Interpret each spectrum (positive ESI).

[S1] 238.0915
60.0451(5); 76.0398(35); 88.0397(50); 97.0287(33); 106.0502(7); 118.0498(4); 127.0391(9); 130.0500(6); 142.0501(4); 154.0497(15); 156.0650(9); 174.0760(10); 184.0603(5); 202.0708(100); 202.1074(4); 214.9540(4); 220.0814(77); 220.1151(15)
Likely formula C8H15NO7 ([M+H]+, ion C8H16NO7+). Observed at 86 s.
Assigned peaks: 60.0451: C2H6NO+ (loss of C6H10O6); 76.0398: C2H6NO2+ (loss of C6H10O5); 88.0397: C3H6NO2+ (loss of C5H10O5); 97.0287: C5H5O2+ (loss of C3H11NO5); 106.0502: C3H8NO3+ (loss of C5H8O4); 127.0391: C6H7O3+ (loss of C2H9NO4); 130.0500: C5H8NO3+ (loss of C3H8O4); 142.0501: C6H8NO3+ (loss of C2H8O4); 154.0497: C7H8NO3+ (loss of CH8O4); 156.0650: C7H10NO3+ (loss of CH6O4); 174.0760: C7H12NO4+ (loss of CH2O2 + H2O); 184.0603: C8H10NO4+ (loss of 3 H2O); 202.0708: C8H12NO5+ (loss of 2 H2O); 220.0814: C8H14NO6+ (loss of H2O)

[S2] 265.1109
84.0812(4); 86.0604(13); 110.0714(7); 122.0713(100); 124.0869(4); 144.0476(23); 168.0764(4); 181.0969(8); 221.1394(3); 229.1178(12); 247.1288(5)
Composition C12H17N4OS+; not identified further. Observed at 87 s.
Assigned peaks: 84.0812: C5H10N+ (loss of C7H7N3OS); 86.0604: C4H8NO+ (loss of C8H9N3S); 110.0714: C5H8N3+ (loss of C7H9NOS); 122.0713: C6H8N3+ (loss of C6H9NOS); 144.0476: C6H10NOS+ (loss of C6H7N3)

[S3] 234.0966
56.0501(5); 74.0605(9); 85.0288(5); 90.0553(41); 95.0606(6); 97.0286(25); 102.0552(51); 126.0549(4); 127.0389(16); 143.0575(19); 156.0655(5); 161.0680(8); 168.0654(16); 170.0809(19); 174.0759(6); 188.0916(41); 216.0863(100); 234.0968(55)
Composition C9H16NO6+; not identified further. Observed at 87 s.
Assigned peaks: 56.0501: C3H6N+ (loss of C6H10O6); 74.0605: C3H8NO+ (loss of C6H8O5); 85.0288: C4H5O2+ (loss of C5H11NO4); 90.0553: C3H8NO2+ (loss of C6H8O4); 97.0286: C5H5O2+ (loss of C4H11NO4); 102.0552: C4H8NO2+ (loss of C5H8O4); 126.0549: C6H8NO2+ (loss of C3H8O4); 127.0389: C6H7O3+ (loss of C3H9NO3); 156.0655: C7H10NO3+ (loss of C2H6O3); 168.0654: C8H10NO3+ (loss of CH6O3); 170.0809: C8H12NO3+ (loss of CH2O2 + H2O); 174.0759: C7H12NO4+ (loss of C2H4O2); 188.0916: C8H14NO4+ (loss of CH2O2); 216.0863: C9H14NO5+ (loss of H2O); 234.0968: C9H16NO6+ (precursor)

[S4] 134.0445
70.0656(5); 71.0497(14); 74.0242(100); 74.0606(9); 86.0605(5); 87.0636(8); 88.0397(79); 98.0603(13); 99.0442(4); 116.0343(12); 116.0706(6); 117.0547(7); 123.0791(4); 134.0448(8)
Aspartic acid, NC(CC(=O)O)C(=O)O; C4H7NO4, [M+H]+. No standard was run. Observed at 87 s.
Assigned peaks: 74.0242: C2H4NO2+ (loss of C2H4O2); 88.0397: C3H6NO2+ (loss of CH2O2); 116.0343: C4H6NO3+ (loss of H2O); 134.0448: C4H8NO4+ (precursor)
Chance of each structure for C4H7NO4 [M+H]+: 0.91 Aspartic acid, NC(CC(=O)O)C(=O)O; 0.09 none of these

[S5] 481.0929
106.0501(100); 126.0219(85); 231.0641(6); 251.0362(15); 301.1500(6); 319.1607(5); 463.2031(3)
Not annotated. Observed at 86 s.

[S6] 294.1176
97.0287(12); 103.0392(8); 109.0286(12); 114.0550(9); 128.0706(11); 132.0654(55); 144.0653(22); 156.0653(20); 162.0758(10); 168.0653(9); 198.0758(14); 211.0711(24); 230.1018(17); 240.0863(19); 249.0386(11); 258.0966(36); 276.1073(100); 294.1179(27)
Likely formula C11H19NO8 ([M+H]+, ion C11H20NO8+). Observed at 86 s.
Assigned peaks: 97.0287: C5H5O2+ (loss of C6H15NO6); 103.0392: C4H7O3+ (loss of C7H13NO5); 109.0286: C6H5O2+ (loss of C5H15NO6); 114.0550: C5H8NO2+ (loss of C6H12O6); 128.0706: C6H10NO2+ (loss of C5H10O6); 132.0654: C5H10NO3+ (loss of C6H10O5); 144.0653: C6H10NO3+ (loss of C5H10O5); 156.0653: C7H10NO3+ (loss of C4H10O5); 162.0758: C6H12NO4+ (loss of C5H8O4); 168.0653: C8H10NO3+ (loss of C3H10O5); 198.0758: C9H12NO4+ (loss of C2H8O4); 230.1018: C10H16NO5+ (loss of CH2O2 + H2O); 240.0863: C11H14NO5+ (loss of 3 H2O); 258.0966: C11H16NO6+ (loss of 2 H2O); 276.1073: C11H18NO7+ (loss of H2O); 294.1179: C11H20NO8+ (precursor)
Chance of each structure for C11H19NO8 [M+H]+: 0.21 O=C(O)C1CC(O)CN1C1OC(CO)C(O)C(O)C1O; 0.06 O=C(O)C1CC(O)CN1CC1(O)OC(CO)C(O)C1O (in silico); 0.03 O=C(O)C1C(O)CCN1C1OC(CO)C(O)C(O)C1O; 0.70 none of these

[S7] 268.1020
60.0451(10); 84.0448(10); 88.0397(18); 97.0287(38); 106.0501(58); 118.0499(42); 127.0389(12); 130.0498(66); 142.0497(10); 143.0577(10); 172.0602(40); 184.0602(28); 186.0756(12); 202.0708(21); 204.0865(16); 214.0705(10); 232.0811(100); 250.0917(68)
Likely formula C9H17NO8 ([M+H]+, ion C9H18NO8+). Observed at 87 s.
Assigned peaks: 60.0451: C2H6NO+; 84.0448: C4H6NO+ (loss of C5H12O7); 88.0397: C3H6NO2+ (loss of C6H12O6); 97.0287: C5H5O2+ (loss of C4H13NO6); 106.0501: C3H8NO3+ (loss of C6H10O5); 118.0499: C4H8NO3+ (loss of C5H10O5); 127.0389: C6H7O3+ (loss of C3H11NO5); 130.0498: C5H8NO3+ (loss of C4H10O5); 142.0497: C6H8NO3+ (loss of C3H10O5); 172.0602: C7H10NO4+ (loss of C2H8O4); 184.0602: C8H10NO4+ (loss of CH8O4); 186.0756: C8H12NO4+ (loss of CH6O4); 202.0708: C8H12NO5+ (loss of CH6O3); 204.0865: C8H14NO5+ (loss of CH2O2 + H2O); 214.0705: C9H12NO5+ (loss of 3 H2O); 232.0811: C9H14NO6+ (loss of 2 H2O); 250.0917: C9H16NO7+ (loss of H2O)
Chance of each structure for C9H17NO8 [M+H]+: 0.11 N-(1-Deoxy-1-fructosyl)serine, O=C(O)C(CO)NCC1(O)OC(CO)C(O)C1O; 0.89 none of these

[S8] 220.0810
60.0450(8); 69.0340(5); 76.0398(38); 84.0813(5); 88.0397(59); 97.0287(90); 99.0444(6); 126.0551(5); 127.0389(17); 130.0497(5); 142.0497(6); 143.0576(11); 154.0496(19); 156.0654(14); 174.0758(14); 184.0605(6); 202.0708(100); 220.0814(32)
Composition C8H14NO6+; not identified further. Observed at 87 s.
Assigned peaks: 60.0450: C2H6NO+ (loss of C6H8O5); 69.0340: C4H5O+ (loss of C4H9NO5); 76.0398: C2H6NO2+ (loss of C6H8O4); 84.0813: C5H10N+ (loss of C3H4O6); 88.0397: C3H6NO2+ (loss of C5H8O4); 97.0287: C5H5O2+ (loss of C3H9NO4); 99.0444: C5H7O2+ (loss of C3H7NO4); 126.0551: C6H8NO2+ (loss of C2H6O4); 127.0389: C6H7O3+ (loss of C2H7NO3); 130.0497: C5H8NO3+ (loss of C3H6O3); 142.0497: C6H8NO3+ (loss of C2H6O3); 154.0496: C7H8NO3+ (loss of CH6O3); 156.0654: C7H10NO3+ (loss of CH2O2 + H2O); 174.0758: C7H12NO4+ (loss of CH2O2); 184.0605: C8H10NO4+ (loss of 2 H2O); 202.0708: C8H12NO5+ (loss of H2O); 220.0814: C8H14NO6+ (precursor)

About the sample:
Organism: Mus musculus
Study design: Study of the effect of hyperoside (hyperin) on lipid metabolism in high-fat diet fed mice, using a multi-omics strategy including metabolomics, transcriptomics and gut flora analysis.
Treatment: high-fat diet
Title: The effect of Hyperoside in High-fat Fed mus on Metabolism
Tags: hyperin, intestinal flora, transcriptomics, metabolomics
Repository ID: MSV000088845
